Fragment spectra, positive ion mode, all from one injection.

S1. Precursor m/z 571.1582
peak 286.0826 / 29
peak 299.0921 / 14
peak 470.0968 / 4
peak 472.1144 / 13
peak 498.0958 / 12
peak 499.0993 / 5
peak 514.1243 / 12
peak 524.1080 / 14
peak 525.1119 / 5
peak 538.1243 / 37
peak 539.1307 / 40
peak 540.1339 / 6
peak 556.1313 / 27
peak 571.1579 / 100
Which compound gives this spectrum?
The ion is C32H27O10+. Class: Naphthopyrans. Elutes at 580 s.
Annotated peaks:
- 571.1579 C32H27O10+ (precursor)
- 539.1307 C31H23O9+ (CH4O lost)
- 538.1243 C31H22O9+•
- 524.1080 C30H20O9+•
- 514.1243 C29H22O9+•
- 498.0958 C28H18O9+•
- 472.1144 C27H20O8+•
- 299.0921 C17H15O5+
- 286.0826 C16H14O5+•

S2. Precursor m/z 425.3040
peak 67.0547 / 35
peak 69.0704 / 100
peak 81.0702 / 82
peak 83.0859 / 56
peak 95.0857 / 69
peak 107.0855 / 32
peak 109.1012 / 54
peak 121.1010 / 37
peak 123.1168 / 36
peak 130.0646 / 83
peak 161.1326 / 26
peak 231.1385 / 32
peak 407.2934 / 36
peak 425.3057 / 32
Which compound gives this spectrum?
The ion is C28H41O3+. Elutes at 583 s.
Annotated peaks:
- 425.3057 C28H41O3+ (precursor)
- 407.2934 C28H39O2+ (H2O lost)
- 231.1385 C15H19O2+
- 161.1326 C12H17+
- 123.1168 C9H15+
- 121.1010 C9H13+
- 109.1012 C8H13+
- 107.0855 C8H11+
- 95.0857 C7H11+
- 83.0859 C6H11+
- 81.0702 C6H9+
- 69.0704 C5H9+
- 67.0547 C5H7+

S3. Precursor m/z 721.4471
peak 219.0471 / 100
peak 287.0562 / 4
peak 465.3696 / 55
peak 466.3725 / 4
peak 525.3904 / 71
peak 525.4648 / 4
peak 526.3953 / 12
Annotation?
Unknown. Elutes at 595 s.

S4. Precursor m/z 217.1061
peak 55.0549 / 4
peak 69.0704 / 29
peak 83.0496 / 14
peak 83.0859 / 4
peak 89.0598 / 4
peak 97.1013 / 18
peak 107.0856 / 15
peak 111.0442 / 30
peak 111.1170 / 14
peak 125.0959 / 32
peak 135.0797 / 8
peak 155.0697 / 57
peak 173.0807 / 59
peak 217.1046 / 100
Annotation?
No confident match or formula. Elutes at 576 s.

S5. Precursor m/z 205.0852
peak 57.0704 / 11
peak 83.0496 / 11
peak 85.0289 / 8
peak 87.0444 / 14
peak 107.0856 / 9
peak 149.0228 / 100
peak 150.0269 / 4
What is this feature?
The ion is C12H13O3+. Elutes at 586 s.
Annotated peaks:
- 149.0228 C8H5O3+ (C4H8 lost)
- 107.0856 C8H11+ (C4H2O3 lost)
- 87.0444 C4H7O2+
- 85.0289 C4H5O2+
- 83.0496 C5H7O+
- 57.0704 C4H9+

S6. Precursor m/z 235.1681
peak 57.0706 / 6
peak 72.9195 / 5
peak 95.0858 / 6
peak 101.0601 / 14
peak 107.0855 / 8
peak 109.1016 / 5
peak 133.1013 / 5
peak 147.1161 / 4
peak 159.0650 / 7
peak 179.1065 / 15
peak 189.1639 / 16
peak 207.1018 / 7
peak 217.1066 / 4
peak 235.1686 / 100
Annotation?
The ion is C15H23O2+. Elutes at 598 s.
Annotated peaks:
- 235.1686 C15H23O2+ (precursor)
- 189.1639 C14H21+ (CH2O2 lost)
- 179.1065 C11H15O2+ (C4H8 lost)
- 147.1161 C11H15+ (C4H8O2 lost)
- 133.1013 C10H13+
- 109.1016 C8H13+
- 107.0855 C8H11+
- 101.0601 C5H9O2+
- 95.0858 C7H11+
- 57.0706 C4H9+

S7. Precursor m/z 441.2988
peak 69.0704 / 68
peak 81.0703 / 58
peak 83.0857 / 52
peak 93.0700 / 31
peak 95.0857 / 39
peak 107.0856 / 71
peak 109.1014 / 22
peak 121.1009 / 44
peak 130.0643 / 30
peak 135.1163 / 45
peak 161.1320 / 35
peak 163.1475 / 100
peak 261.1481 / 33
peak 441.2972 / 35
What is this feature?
The ion is C28H41O4+. Elutes at 591 s.
Annotated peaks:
- 441.2972 C28H41O4+ (precursor)
- 261.1481 C16H21O3+
- 163.1475 C12H19+
- 161.1320 C12H17+
- 135.1163 C10H15+
- 121.1009 C9H13+
- 109.1014 C8H13+
- 107.0856 C8H11+
- 95.0857 C7H11+
- 93.0700 C7H9+
- 83.0857 C6H11+
- 81.0703 C6H9+
- 69.0704 C5H9+

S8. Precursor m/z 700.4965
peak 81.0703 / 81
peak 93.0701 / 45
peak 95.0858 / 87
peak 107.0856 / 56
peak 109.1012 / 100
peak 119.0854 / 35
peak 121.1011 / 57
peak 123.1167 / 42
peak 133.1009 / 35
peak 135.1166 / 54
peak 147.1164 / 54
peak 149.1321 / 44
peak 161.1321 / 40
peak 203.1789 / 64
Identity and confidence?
Ion C38H70NO10+, likely [M+NH4]+ of C38H66O10; structure open. Class: Prenol lipids. Elutes at 595 s.
Annotated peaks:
- 203.1789 C15H23+
- 161.1321 C12H17+
- 149.1321 C11H17+
- 147.1164 C11H15+
- 135.1166 C10H15+
- 133.1009 C10H13+
- 123.1167 C9H15+
- 121.1011 C9H13+
- 119.0854 C9H11+
- 109.1012 C8H13+
- 107.0856 C8H11+
- 95.0858 C7H11+
- 93.0701 C7H9+
- 81.0703 C6H9+

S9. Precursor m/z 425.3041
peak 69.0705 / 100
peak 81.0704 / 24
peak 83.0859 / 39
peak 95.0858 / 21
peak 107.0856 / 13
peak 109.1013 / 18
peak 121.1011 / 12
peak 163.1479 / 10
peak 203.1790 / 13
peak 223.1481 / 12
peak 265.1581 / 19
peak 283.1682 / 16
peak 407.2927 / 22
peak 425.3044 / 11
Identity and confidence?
The ion is C28H41O3+. Class: Steroids and steroid derivatives. Elutes at 594 s.
Annotated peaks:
- 425.3044 C28H41O3+ (precursor)
- 407.2927 C28H39O2+ (H2O lost)
- 283.1682 C19H23O2+
- 265.1581 C19H21O+
- 223.1481 C17H19+
- 203.1790 C15H23+
- 163.1479 C12H19+
- 121.1011 C9H13+
- 109.1013 C8H13+
- 107.0856 C8H11+
- 95.0858 C7H11+
- 83.0859 C6H11+
- 81.0704 C6H9+
- 69.0705 C5H9+

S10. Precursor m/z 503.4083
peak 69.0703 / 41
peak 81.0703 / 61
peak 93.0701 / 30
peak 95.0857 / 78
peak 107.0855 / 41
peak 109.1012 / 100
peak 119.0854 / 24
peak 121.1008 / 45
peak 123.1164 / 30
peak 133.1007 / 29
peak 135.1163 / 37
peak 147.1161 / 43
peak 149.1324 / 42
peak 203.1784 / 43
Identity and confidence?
The ion is C32H55O4+. Class: Prenol lipids. Elutes at 592 s.
Annotated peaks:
- 203.1784 C15H23+
- 149.1324 C11H17+
- 147.1161 C11H15+
- 135.1163 C10H15+
- 133.1007 C10H13+
- 123.1164 C9H15+
- 121.1008 C9H13+
- 119.0854 C9H11+
- 109.1012 C8H13+
- 107.0855 C8H11+
- 95.0857 C7H11+
- 93.0701 C7H9+
- 81.0703 C6H9+
- 69.0703 C5H9+

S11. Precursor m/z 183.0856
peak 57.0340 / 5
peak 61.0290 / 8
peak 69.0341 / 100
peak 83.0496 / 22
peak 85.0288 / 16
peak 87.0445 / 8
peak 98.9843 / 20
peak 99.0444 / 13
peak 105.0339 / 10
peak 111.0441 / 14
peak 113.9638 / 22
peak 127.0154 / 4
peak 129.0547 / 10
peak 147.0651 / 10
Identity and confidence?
Ion C6H15O6+, likely [M+H]+ of C6H14O6; structure open. Elutes at 598 s.
Annotated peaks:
- 147.0651 C6H11O4+ (2 H2O lost)
- 129.0547 C6H9O3+ (3 H2O lost)
- 111.0441 C6H7O2+ (H8O4 lost)
- 99.0444 C5H7O2+ (CH8O4 lost)
- 87.0445 C4H7O2+ (C2H8O4 lost)
- 85.0288 C4H5O2+ (C2H10O4 lost)
- 83.0496 C5H7O+
- 69.0341 C4H5O+
- 61.0290 C2H5O2+
- 57.0340 C3H5O+
Candidates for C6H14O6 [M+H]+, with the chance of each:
- Mannitol, OCC(O)C(O)C(O)C(O)CO: 0.44
- something else: 0.56

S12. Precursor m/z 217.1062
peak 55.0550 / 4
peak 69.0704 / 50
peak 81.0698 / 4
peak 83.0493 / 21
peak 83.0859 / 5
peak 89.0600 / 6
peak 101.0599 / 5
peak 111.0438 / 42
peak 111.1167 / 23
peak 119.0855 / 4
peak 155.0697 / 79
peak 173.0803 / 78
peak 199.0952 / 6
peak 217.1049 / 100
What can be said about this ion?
Unassigned. Elutes at 609 s.

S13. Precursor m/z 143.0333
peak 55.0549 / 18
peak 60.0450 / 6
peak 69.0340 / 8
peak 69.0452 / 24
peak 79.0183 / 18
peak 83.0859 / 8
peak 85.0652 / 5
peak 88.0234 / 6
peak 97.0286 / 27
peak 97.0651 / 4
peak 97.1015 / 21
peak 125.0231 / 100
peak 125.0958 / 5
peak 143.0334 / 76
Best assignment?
Ion C6H7O4+, likely [M+H]+ of C6H6O4; structure open. Elutes at 587 s.
Annotated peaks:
- 143.0334 C6H7O4+ (precursor)
- 125.0231 C6H5O3+ (H2O lost)
- 97.0286 C5H5O2+ (CH2O2 lost)
- 79.0183 C5H3O+ (CH2O2 + H2O lost)
- 69.0340 C4H5O+ (C2H2O3 lost)
- 55.0549 C4H7+ (C2O4 lost)
Candidates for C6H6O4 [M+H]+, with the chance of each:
- 5-hydroxymethyl-2-furancarboxylic acid, O=C(O)c1ccc(CO)o1: 0.35
- something else: 0.65

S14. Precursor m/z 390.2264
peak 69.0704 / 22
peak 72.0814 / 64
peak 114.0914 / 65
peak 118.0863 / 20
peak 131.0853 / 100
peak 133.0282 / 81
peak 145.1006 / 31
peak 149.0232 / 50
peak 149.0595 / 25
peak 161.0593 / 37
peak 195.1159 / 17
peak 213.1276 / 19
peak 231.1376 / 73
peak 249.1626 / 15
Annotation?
The ion is C22H32NO5+. Class: Naphthofurans. Elutes at 579 s.
Annotated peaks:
- 249.1626 C19H21+
- 231.1376 C15H19O2+
- 213.1276 C15H17O+
- 195.1159 C15H15+
- 161.0593 C10H9O2+
- 149.0595 C9H9O2+
- 149.0232 C8H5O3+
- 145.1006 C11H13+
- 133.0282 C8H5O2+
- 131.0853 C10H11+
- 118.0863 C5H12NO2+
- 114.0914 C6H12NO+
- 72.0814 C4H10N+
- 69.0704 C5H9+

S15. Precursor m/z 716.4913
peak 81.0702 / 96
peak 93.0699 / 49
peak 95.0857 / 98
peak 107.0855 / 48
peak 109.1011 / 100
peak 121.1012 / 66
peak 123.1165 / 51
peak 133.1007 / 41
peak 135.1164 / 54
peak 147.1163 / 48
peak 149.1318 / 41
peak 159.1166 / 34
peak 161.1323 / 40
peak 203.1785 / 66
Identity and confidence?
Level 3: related to the [M+NH4]+ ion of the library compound, CC(CCC(O)C(C)(C)O)C1CCC2(C)C3CCC4C(C)(C(=O)OC5OC(CO)C(O)C(O)C5O)C(O)CC(O)C45CC35CCC12C, with +C2H6 (+30.0470 Da). Formula C38H66O11, [M+NH4]+. The formula is firmer than the structure. Elutes at 603 s.
Annotated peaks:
- 203.1785 C15H23+
- 161.1323 C12H17+
- 159.1166 C12H15+
- 149.1318 C11H17+
- 147.1163 C11H15+
- 135.1164 C10H15+
- 133.1007 C10H13+
- 123.1165 C9H15+
- 121.1012 C9H13+
- 109.1011 C8H13+
- 107.0855 C8H11+
- 95.0857 C7H11+
- 93.0699 C7H9+
- 81.0702 C6H9+

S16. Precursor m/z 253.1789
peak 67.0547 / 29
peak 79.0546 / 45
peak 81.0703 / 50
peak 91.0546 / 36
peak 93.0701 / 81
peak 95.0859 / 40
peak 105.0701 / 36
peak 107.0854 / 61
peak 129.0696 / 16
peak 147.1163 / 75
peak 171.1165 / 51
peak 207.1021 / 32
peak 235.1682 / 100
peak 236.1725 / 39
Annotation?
Best ion formula, uncertain: C15H25O3+. This ion alone may not settle the call. Elutes at 593 s.
Annotated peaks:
- 235.1682 C15H23O2+ (H2O lost)
- 171.1165 C13H15+ (C2H10O3 lost)
- 147.1163 C11H15+
- 129.0696 C10H9+
- 107.0854 C8H11+
- 105.0701 C8H9+
- 95.0859 C7H11+
- 93.0701 C7H9+
- 91.0546 C7H7+
- 81.0703 C6H9+
- 79.0546 C6H7+
- 67.0547 C5H7+

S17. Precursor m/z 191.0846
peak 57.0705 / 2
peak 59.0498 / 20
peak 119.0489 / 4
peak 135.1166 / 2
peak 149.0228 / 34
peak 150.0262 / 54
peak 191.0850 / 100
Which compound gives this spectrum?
No confident match or formula. Elutes at 593 s.

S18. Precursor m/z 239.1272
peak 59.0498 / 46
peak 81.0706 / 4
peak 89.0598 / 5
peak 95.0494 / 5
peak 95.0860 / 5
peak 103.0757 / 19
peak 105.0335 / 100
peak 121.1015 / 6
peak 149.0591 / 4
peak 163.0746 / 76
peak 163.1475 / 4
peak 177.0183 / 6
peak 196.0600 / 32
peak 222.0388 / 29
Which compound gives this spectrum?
Ion C13H19O4+, likely [M+H]+ of C13H18O4; structure open. Elutes at 585 s.
Annotated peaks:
- 163.0746 C10H11O2+ (C3H8O2 lost)
- 149.0591 C9H9O2+ (C4H10O2 lost)
- 121.1015 C9H13+
- 105.0335 C7H5O+
- 103.0757 C5H11O2+
- 95.0860 C7H11+
- 95.0494 C6H7O+
- 89.0598 C4H9O2+
- 81.0706 C6H9+
- 59.0498 C3H7O+
Candidates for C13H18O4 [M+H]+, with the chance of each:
- 2-[2-(2-methoxyethoxy)ethoxy]-1-phenylethanone, COCCOCCOCC(=O)c1ccccc1: 0.14
- 1-(2-hydroxypropoxy)propan-2-yl benzoate, CC(O)COCC(C)OC(=O)c1ccccc1: 0.09
- something else: 0.77

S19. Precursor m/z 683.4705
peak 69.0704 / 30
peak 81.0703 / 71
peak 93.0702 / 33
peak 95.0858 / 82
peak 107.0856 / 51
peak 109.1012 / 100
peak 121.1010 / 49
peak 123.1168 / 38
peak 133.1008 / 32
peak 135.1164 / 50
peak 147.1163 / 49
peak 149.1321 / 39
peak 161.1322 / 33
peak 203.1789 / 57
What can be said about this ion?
The ion is C38H67O10+. This ion alone may not settle the call. Elutes at 596 s.
Annotated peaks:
- 203.1789 C15H23+
- 161.1322 C12H17+
- 149.1321 C11H17+
- 147.1163 C11H15+
- 135.1164 C10H15+
- 133.1008 C10H13+
- 123.1168 C9H15+
- 121.1010 C9H13+
- 109.1012 C8H13+
- 107.0856 C8H11+
- 95.0858 C7H11+
- 93.0702 C7H9+
- 81.0703 C6H9+
- 69.0704 C5H9+

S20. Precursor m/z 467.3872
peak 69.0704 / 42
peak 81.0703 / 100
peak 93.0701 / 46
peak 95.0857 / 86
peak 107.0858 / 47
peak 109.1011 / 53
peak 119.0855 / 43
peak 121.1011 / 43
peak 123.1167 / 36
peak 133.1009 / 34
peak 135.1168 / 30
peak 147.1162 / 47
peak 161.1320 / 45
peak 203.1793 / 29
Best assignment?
The ion is C32H51O2+. Class: Prenol lipids. Elutes at 607 s.
Annotated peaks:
- 203.1793 C15H23+
- 161.1320 C12H17+
- 147.1162 C11H15+
- 135.1168 C10H15+
- 133.1009 C10H13+
- 123.1167 C9H15+
- 121.1011 C9H13+
- 119.0855 C9H11+
- 109.1011 C8H13+
- 107.0858 C8H11+
- 95.0857 C7H11+
- 93.0701 C7H9+
- 81.0703 C6H9+
- 69.0704 C5H9+

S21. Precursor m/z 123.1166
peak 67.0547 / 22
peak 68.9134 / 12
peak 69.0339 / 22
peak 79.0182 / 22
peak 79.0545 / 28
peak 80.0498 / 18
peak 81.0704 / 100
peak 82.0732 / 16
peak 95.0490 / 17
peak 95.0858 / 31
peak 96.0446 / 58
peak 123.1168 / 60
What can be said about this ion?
The ion is C9H15+. Elutes at 600 s.
Annotated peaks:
- 123.1168 C9H15+ (precursor)
- 95.0858 C7H11+ (C2H4 lost)
- 81.0704 C6H9+ (C3H6 lost)
- 79.0545 C6H7+ (C3H8 lost)
- 67.0547 C5H7+ (C4H8 lost)

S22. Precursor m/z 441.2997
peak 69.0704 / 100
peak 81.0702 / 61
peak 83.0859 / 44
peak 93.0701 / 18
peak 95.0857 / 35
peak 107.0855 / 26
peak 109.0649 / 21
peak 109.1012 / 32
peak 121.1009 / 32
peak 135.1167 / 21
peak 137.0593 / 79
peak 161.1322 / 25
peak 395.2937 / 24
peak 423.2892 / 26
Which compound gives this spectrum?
The ion is C28H41O4+. Elutes at 580 s.
Annotated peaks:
- 423.2892 C28H39O3+ (H2O lost)
- 395.2937 C27H39O2+ (CH2O2 lost)
- 161.1322 C12H17+
- 137.0593 C8H9O2+
- 135.1167 C10H15+
- 121.1009 C9H13+
- 109.1012 C8H13+
- 109.0649 C7H9O+
- 107.0855 C8H11+
- 95.0857 C7H11+
- 93.0701 C7H9+
- 83.0859 C6H11+
- 81.0702 C6H9+
- 69.0704 C5H9+

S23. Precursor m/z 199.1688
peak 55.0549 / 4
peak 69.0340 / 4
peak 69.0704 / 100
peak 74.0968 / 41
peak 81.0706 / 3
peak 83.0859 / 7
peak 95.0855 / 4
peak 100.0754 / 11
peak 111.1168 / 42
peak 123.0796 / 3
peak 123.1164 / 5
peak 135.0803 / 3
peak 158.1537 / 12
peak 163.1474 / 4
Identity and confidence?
Ion C12H23O2+, likely [M+H]+ of C12H22O2; structure open. Elutes at 603 s.
Annotated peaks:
- 163.1474 C12H19+ (2 H2O lost)
- 123.1164 C9H15+ (C3H8O2 lost)
- 111.1168 C8H15+ (C4H8O2 lost)
- 95.0855 C7H11+
- 83.0859 C6H11+
- 69.0704 C5H9+
- 69.0340 C4H5O+
- 55.0549 C4H7+

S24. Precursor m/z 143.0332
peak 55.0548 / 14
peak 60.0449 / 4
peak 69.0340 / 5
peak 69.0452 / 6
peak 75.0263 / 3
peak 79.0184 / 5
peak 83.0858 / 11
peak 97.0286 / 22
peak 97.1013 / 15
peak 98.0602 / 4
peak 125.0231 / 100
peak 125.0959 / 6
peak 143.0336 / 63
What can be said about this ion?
Ion C6H7O4+, likely [M+H]+ of C6H6O4; structure open. Elutes at 600 s.
Annotated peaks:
- 143.0336 C6H7O4+ (precursor)
- 125.0231 C6H5O3+ (H2O lost)
- 97.0286 C5H5O2+ (CH2O2 lost)
- 79.0184 C5H3O+ (CH2O2 + H2O lost)
- 69.0340 C4H5O+ (C2H2O3 lost)
- 55.0548 C4H7+ (C2O4 lost)
Candidates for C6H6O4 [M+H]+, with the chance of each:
- 5-hydroxymethyl-2-furancarboxylic acid, O=C(O)c1ccc(CO)o1: 0.35
- something else: 0.65

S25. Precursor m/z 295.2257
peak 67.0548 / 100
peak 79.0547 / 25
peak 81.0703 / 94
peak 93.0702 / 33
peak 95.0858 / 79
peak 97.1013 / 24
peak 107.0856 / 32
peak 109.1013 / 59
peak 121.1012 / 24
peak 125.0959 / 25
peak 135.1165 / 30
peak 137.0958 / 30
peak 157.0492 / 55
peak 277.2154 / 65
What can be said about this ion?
Ion C18H31O3+, likely [M+H]+ of C18H30O3; structure open. Elutes at 576 s.
Annotated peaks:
- 277.2154 C18H29O2+ (H2O lost)
- 137.0958 C9H13O+
- 135.1165 C10H15+
- 125.0959 C8H13O+
- 121.1012 C9H13+
- 109.1013 C8H13+
- 107.0856 C8H11+
- 97.1013 C7H13+
- 95.0858 C7H11+
- 93.0702 C7H9+
- 81.0703 C6H9+
- 79.0547 C6H7+
- 67.0548 C5H7+

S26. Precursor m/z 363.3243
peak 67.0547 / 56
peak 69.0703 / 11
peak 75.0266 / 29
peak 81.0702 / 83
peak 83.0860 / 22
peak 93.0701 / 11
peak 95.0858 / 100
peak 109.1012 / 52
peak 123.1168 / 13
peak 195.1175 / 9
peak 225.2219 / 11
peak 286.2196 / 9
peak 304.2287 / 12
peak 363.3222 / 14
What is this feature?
The ion is C24H43O2+. Class: Fatty Acyls. Elutes at 585 s.
Annotated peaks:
- 363.3222 C24H43O2+ (precursor)
- 225.2219 C15H29O+
- 123.1168 C9H15+
- 109.1012 C8H13+
- 95.0858 C7H11+
- 93.0701 C7H9+
- 83.0860 C6H11+
- 81.0702 C6H9+
- 69.0703 C5H9+
- 67.0547 C5H7+

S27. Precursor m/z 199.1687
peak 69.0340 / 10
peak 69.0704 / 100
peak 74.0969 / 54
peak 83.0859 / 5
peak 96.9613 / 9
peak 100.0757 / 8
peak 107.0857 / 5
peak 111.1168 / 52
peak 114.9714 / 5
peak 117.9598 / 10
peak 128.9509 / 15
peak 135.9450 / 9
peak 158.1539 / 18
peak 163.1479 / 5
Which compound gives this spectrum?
Ion C12H23O2+, likely [M+H]+ of C12H22O2; structure open. Elutes at 582 s.
Annotated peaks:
- 163.1479 C12H19+ (2 H2O lost)
- 111.1168 C8H15+ (C4H8O2 lost)
- 107.0857 C8H11+ (C4H12O2 lost)
- 83.0859 C6H11+
- 69.0704 C5H9+
- 69.0340 C4H5O+

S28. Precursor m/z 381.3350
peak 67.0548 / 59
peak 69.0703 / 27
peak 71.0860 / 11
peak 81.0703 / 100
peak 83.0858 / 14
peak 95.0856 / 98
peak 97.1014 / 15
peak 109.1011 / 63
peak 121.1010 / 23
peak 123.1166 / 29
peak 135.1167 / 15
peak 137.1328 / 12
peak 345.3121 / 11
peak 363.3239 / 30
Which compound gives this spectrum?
The ion is C24H45O3+. Class: Fatty Acyls. Elutes at 584 s.
Annotated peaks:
- 363.3239 C24H43O2+ (H2O lost)
- 137.1328 C10H17+
- 135.1167 C10H15+
- 123.1166 C9H15+
- 121.1010 C9H13+
- 109.1011 C8H13+
- 97.1014 C7H13+
- 95.0856 C7H11+
- 83.0858 C6H11+
- 81.0703 C6H9+
- 71.0860 C5H11+
- 69.0703 C5H9+
- 67.0548 C5H7+

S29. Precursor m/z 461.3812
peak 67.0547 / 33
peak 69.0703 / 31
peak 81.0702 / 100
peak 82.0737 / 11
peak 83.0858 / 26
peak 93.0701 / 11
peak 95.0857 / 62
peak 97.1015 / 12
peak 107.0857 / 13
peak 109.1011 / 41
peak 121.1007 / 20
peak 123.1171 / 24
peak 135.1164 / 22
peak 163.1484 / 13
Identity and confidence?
Ion C26H53O6+, likely [M+H]+ of C26H52O6; structure open. Elutes at 586 s.
Annotated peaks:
- 163.1484 C12H19+
- 135.1164 C10H15+
- 123.1171 C9H15+
- 121.1007 C9H13+
- 109.1011 C8H13+
- 107.0857 C8H11+
- 97.1015 C7H13+
- 95.0857 C7H11+
- 93.0701 C7H9+
- 83.0858 C6H11+
- 81.0702 C6H9+
- 69.0703 C5H9+
- 67.0547 C5H7+
Candidates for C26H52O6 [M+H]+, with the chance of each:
- CCCCCCCCCC(O)C(O)CCC(O)C(O)CCCCCCCCCCC(=O)O (in silico): 0.09
- 2,16,17,21-tetrahydroxyhexacosanoic acid, CCCCCC(O)CCCC(O)C(O)CCCCCCCCCCCCCC(O)C(=O)O: 0.05
- something else: 0.86

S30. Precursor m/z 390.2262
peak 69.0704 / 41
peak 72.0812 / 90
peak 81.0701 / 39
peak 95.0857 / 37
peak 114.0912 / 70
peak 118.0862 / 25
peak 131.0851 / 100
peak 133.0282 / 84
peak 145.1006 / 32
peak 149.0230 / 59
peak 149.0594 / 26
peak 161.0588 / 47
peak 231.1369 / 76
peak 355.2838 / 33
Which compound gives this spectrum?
The ion is C22H32NO5+. Elutes at 599 s.
Annotated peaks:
- 231.1369 C15H19O2+
- 161.0588 C10H9O2+
- 149.0594 C9H9O2+
- 149.0230 C8H5O3+
- 145.1006 C11H13+
- 133.0282 C8H5O2+
- 131.0851 C10H11+
- 118.0862 C5H12NO2+
- 114.0912 C6H12NO+
- 95.0857 C7H11+
- 81.0701 C6H9+
- 72.0812 C4H10N+
- 69.0704 C5H9+

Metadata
Listed for the study as a whole: Bacteria, Fungi
Instrument: Q Exactive Plus
This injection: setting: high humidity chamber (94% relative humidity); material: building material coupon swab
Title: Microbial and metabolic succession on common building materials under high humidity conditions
